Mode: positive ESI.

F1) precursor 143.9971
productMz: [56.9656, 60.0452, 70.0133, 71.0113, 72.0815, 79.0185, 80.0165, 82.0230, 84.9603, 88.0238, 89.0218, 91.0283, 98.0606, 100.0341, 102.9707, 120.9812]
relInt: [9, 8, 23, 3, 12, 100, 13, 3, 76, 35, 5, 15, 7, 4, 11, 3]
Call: No confident match or formula. Observed at 837 s.

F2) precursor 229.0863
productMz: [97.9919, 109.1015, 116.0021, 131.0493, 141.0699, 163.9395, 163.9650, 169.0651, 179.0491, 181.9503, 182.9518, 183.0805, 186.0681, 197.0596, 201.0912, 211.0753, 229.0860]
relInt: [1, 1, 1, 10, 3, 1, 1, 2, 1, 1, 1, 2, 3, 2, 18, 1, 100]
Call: Fragment formulas: 201.0912 C13H13O2+, 169.0651 C12H9O+, 141.0699 C11H9+, 131.0493 C9H7O+. Desmethoxyyangonin, C14H12O3, [M+H]+, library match (level 2). SMILES COc1cc(C=Cc2ccccc2)oc(=O)c1. Compound class: Phenylpropanoids and polyketides / Kavalactones. Observed at 838 s.

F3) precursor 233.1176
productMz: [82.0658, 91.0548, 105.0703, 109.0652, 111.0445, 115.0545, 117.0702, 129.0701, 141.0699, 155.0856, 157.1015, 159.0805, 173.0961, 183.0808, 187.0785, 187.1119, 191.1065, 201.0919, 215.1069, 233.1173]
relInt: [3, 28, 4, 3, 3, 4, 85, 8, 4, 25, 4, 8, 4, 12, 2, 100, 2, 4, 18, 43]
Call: Assigned ions: 187.1119 C13H15O+, 155.0856 C12H11+, 117.0702 C9H9+, 91.0548 C7H7+. Dihydrokavain, C14H16O3, [M+H]+, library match (level 2). SMILES COC1=CC(=O)OC(CCc2ccccc2)C1. (Phenylpropanoids and polyketides > Kavalactones). Observed at 839 s.

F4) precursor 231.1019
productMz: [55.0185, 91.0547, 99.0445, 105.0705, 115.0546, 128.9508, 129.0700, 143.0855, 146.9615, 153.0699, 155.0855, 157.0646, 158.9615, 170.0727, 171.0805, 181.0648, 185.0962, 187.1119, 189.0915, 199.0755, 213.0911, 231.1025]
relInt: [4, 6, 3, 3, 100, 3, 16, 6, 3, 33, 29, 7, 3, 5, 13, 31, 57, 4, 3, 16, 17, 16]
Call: Main product ions: 185.0962 C13H13O+, 115.0546 C9H7+. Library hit: Kawain; C14H14O3; [M+H]+; COC1=CC(=O)OC(C=Cc2ccccc2)C1. Class: Kavalactones. Observed at 841 s.

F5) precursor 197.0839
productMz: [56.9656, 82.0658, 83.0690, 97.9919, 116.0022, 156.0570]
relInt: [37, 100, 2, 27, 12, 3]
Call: No annotation. Observed at 846 s.

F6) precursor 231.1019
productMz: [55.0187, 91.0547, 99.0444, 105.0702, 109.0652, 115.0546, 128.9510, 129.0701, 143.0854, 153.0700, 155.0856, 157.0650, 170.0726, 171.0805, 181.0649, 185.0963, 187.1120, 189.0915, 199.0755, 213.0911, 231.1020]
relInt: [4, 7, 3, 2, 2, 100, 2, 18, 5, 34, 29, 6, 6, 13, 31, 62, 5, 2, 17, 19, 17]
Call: Fragments: 185.0963 C13H13O+, 153.0700 C12H9+, 115.0546 C9H7+. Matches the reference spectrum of Kawain. Formula C14H14O3, ion [M+H]+, structure COC1=CC(=O)OC(C=Cc2ccccc2)C1. Class: Phenylpropanoids and polyketides > Kavalactones. Observed at 847 s.

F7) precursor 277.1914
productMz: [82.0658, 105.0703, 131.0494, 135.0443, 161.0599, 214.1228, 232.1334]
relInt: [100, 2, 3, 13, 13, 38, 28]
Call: Not annotated. Observed at 851 s.

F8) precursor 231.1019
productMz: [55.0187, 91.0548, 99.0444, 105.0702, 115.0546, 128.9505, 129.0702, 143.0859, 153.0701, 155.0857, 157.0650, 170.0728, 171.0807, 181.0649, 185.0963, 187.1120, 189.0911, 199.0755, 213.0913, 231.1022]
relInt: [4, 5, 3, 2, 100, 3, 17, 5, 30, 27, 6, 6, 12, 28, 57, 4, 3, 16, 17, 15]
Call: Losses: CH2O2 (formic acid (or H2O + CO)) to 185.0963. C14H14O3, seen as [M+H]+. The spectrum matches Kawain, COC1=CC(=O)OC(C=Cc2ccccc2)C1 (MSI level 2). Stereochemistry is not determined. Compound class: Phenylpropanoids and polyketides > Kavalactones. Observed at 852 s.

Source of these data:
Organism: Piper methysticum
Acquired on: Q Exactive
Material: leaf
Strain: Issa
Data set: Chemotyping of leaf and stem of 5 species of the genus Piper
